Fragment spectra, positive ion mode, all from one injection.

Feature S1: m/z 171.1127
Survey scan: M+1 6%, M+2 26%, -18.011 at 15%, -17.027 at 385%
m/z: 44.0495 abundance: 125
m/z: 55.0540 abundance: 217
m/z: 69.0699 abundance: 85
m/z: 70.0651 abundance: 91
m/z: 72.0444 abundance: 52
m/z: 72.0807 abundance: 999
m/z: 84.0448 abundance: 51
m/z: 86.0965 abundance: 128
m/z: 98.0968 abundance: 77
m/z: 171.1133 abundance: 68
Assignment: Ion formula C8H15N2O2+; adduct and structure open. Estimated probability 1.00. Observed at 1.6 min. CE 50.
Assigned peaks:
- m/z 44.0495 C2H6N+ loss of C6H9NO2
- m/z 55.0540 C4H7+ loss of C4H8N2O2
- m/z 69.0699 C5H9+ loss of C3H6N2O2
- m/z 70.0651 C4H8N+ loss of C4H7NO2
- m/z 72.0444 C3H6NO+ loss of C5H9NO
- m/z 72.0807 C4H10N+ loss of C4H5NO2
- m/z 84.0448 C4H6NO+ loss of C4H9NO
- m/z 86.0965 C5H12N+ loss of C3H3NO2
- m/z 98.0968 C6H12N+ loss of C2H3NO2
- m/z 171.1133 C8H15N2O2+ (precursor)

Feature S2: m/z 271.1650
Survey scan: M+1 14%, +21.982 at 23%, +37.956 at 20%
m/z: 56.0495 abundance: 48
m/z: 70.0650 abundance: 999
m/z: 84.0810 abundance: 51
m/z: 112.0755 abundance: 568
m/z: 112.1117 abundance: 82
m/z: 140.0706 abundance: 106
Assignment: Likely formula C13H22N2O4 ([M+H]+, ion C13H23N2O4+). Likely class: Carboxylic acids and derivatives. Estimated probability 0.99. Observed at 1.6 min. CE 50.
Assigned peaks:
- m/z 56.0495 C3H6N+
- m/z 70.0650 C4H8N+
- m/z 84.0810 C5H10N+ loss of C8H13NO4
- m/z 112.0755 C6H10NO+ loss of C7H13NO3
- m/z 112.1117 C7H14N+ loss of C6H9NO4
- m/z 140.0706 C7H10NO2+ loss of C6H13NO2

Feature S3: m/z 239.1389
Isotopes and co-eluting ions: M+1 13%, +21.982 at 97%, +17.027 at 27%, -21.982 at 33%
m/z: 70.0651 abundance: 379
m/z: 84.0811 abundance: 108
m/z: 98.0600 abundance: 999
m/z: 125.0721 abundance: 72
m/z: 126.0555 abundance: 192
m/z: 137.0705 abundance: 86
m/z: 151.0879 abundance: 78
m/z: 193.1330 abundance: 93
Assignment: Ion formula C12H19N2O3+; adduct and structure open. Estimated probability 0.99. Observed at 1.6 min. CE 50.
Assigned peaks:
- m/z 70.0651 C4H8N+ loss of C8H11NO3
- m/z 84.0811 C5H10N+ loss of C7H9NO3
- m/z 98.0600 C5H8NO+ loss of C7H11NO2
- m/z 126.0555 C6H8NO2+ loss of C6H11NO
- m/z 137.0705 C7H9N2O+ loss of C5H10O2
- m/z 193.1330 C11H17N2O+ loss of CH2O2
Chance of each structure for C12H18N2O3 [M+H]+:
- O=C1CCCN1CC(=O)N1CC(O)(C2CC2)C1 (0.13)
- something else (0.87)

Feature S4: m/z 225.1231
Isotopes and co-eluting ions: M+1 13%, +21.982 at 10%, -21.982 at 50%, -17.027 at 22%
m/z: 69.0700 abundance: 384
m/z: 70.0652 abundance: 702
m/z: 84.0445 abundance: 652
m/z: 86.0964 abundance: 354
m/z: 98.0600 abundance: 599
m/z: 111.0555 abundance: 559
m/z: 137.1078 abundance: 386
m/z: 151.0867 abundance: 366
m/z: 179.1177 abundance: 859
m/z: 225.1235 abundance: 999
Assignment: Ion formula C11H17N2O3+; adduct and structure open. Likely class: Carboxylic acids and derivatives. Estimated probability 0.99. Observed at 1.7 min. CE 50.
Assigned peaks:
- m/z 69.0700 C5H9+ loss of C6H8N2O3
- m/z 70.0652 C4H8N+ loss of C7H9NO3
- m/z 84.0445 C4H6NO+ loss of C7H11NO2
- m/z 86.0964 C5H12N+ loss of C6H5NO3
- m/z 98.0600 C5H8NO+ loss of C6H9NO2
- m/z 111.0555 C5H7N2O+ loss of C6H10O2
- m/z 137.1078 C8H13N2+ loss of C3H4O3
- m/z 151.0867 C8H11N2O+ loss of C3H6O2
- m/z 179.1177 C10H15N2O+ loss of CH2O2
- m/z 225.1235 C11H17N2O3+ (precursor)

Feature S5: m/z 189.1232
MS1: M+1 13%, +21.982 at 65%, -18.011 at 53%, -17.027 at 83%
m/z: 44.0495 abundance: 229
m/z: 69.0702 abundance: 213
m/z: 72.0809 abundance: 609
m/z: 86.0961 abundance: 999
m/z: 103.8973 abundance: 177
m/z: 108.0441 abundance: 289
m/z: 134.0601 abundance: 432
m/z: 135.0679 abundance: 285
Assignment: Likely formula C8H16N2O3 ([M+H]+, ion C8H17N2O3+). Likely class: Carboxylic acids and derivatives. Estimated probability 0.82. Observed at 1.7 min. CE 50.
Assigned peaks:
- m/z 44.0495 C2H6N+ loss of C6H11NO3
- m/z 69.0702 C5H9+ loss of C3H8N2O3
- m/z 72.0809 C4H10N+ loss of C4H7NO3
- m/z 86.0961 C5H12N+ loss of C3H5NO3
- m/z 108.0441 C6H6NO+ loss of C2H11NO2
- m/z 135.0679 C8H9NO+•

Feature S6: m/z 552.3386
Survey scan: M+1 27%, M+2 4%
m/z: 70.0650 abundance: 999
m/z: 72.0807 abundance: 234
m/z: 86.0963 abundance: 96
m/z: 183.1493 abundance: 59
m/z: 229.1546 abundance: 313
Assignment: Ion formula C27H46N5O7+; adduct and structure open. Estimated probability 0.91. Observed at 1.7 min. CE 50.
Assigned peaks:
- m/z 70.0650 C4H8N+
- m/z 72.0807 C4H10N+
- m/z 86.0963 C5H12N+
- m/z 183.1493 C10H19N2O+
- m/z 229.1546 C11H21N2O3+

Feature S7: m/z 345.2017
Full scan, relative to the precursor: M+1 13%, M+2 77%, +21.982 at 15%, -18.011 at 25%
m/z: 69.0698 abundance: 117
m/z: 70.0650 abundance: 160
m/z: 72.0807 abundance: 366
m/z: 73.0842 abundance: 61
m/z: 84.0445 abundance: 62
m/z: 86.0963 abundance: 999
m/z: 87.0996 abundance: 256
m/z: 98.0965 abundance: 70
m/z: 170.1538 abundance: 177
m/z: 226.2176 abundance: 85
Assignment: Likely formula C16H28N2O6 ([M+H]+, ion C16H29N2O6+). Likely class: Carboxylic acids and derivatives. Estimated probability 0.97. Observed at 1.7 min. CE 50.
Assigned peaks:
- m/z 69.0698 C5H9+
- m/z 70.0650 C4H8N+
- m/z 72.0807 C4H10N+
- m/z 84.0445 C4H6NO+
- m/z 86.0963 C5H12N+
- m/z 98.0965 C6H12N+
- m/z 170.1538 C10H20NO+ loss of C6H9NO5

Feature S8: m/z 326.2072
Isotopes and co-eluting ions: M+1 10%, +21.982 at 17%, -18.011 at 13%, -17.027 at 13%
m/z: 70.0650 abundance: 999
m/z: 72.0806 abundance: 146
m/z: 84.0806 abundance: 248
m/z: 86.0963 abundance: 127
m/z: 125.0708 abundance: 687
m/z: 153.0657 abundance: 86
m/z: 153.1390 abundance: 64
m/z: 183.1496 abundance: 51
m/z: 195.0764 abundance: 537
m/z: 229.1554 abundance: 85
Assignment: Likely formula C16H27N3O4 ([M+H]+, ion C16H28N3O4+). Estimated probability 0.99. Observed at 1.7 min. CE 50.
Assigned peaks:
- m/z 70.0650 C4H8N+
- m/z 72.0806 C4H10N+
- m/z 84.0806 C5H10N+
- m/z 86.0963 C5H12N+
- m/z 125.0708 C6H9N2O+
- m/z 153.0657 C7H9N2O2+ loss of C9H19NO2
- m/z 153.1390 C9H17N2+ loss of C7H11NO4
- m/z 183.1496 C10H19N2O+ loss of C6H9NO3
- m/z 195.0764 C9H11N2O3+ loss of C7H17NO
- m/z 229.1554 C11H21N2O3+ loss of C5H7NO

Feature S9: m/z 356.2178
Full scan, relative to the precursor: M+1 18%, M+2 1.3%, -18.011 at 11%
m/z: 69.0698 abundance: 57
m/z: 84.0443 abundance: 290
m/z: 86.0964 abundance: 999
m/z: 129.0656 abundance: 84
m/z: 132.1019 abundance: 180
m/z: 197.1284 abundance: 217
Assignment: Ion formula C17H30N3O5+; adduct and structure open. Estimated probability 1.00. Observed at 1.7 min. CE 50.
Assigned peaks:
- m/z 69.0698 C5H9+
- m/z 84.0443 C4H6NO+
- m/z 86.0964 C5H12N+
- m/z 129.0656 C5H9N2O2+
- m/z 132.1019 C6H14NO2+
- m/z 197.1284 C10H17N2O2+ loss of C7H13NO3

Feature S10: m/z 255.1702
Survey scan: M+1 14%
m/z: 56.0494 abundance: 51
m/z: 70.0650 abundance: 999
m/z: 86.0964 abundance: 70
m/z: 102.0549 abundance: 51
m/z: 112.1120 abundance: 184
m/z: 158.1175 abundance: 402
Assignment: Likely formula C13H22N2O3 ([M+H]+, ion C13H23N2O3+). Likely class: Carboxylic acids and derivatives. Estimated probability 0.77. Observed at 1.7 min. CE 50.
Assigned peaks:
- m/z 56.0494 C3H6N+ loss of C10H17NO3
- m/z 70.0650 C4H8N+ loss of C9H15NO3
- m/z 86.0964 C5H12N+ loss of C8H11NO3
- m/z 102.0549 C4H8NO2+ loss of C9H15NO
- m/z 112.1120 C7H14N+ loss of C6H9NO3
- m/z 158.1175 C8H16NO2+ loss of C5H7NO

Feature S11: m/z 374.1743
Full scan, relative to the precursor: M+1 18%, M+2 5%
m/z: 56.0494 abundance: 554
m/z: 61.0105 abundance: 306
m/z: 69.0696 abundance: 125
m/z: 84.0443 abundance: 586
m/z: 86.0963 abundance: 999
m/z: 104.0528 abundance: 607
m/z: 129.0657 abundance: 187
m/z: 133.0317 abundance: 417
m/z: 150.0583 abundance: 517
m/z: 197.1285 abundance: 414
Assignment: Ion formula C16H28N3O5S+; adduct and structure open. Estimated probability 0.97. Observed at 1.7 min. CE 50.
Assigned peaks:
- m/z 56.0494 C3H6N+
- m/z 61.0105 C2H5S+
- m/z 69.0696 C5H9+
- m/z 84.0443 C4H6NO+
- m/z 86.0963 C5H12N+
- m/z 104.0528 C4H10NS+
- m/z 129.0657 C5H9N2O2+
- m/z 133.0317 C5H9O2S+
- m/z 150.0583 C5H12NO2S+
- m/z 197.1285 C10H17N2O2+ loss of C6H11NO3S

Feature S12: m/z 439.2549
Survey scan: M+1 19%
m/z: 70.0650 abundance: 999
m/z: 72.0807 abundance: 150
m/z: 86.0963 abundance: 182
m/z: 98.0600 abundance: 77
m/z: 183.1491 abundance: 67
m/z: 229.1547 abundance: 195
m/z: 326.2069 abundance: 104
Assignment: Likely formula C21H34N4O6 ([M+H]+, ion C21H35N4O6+). Estimated probability 0.99. Observed at 1.7 min. CE 50.
Assigned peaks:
- m/z 70.0650 C4H8N+
- m/z 72.0807 C4H10N+
- m/z 86.0963 C5H12N+
- m/z 98.0600 C5H8NO+
- m/z 183.1491 C10H19N2O+
- m/z 229.1547 C11H21N2O3+
- m/z 326.2069 C16H28N3O4+ loss of C5H7NO2

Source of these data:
Source: Escherichia coli
Mass spectrometer: Thermo Orbitrap Exploris 240
Strain: clinical isolate
Dose: 4x MIC
Time: 4 h
Material: culture supernatant
Study: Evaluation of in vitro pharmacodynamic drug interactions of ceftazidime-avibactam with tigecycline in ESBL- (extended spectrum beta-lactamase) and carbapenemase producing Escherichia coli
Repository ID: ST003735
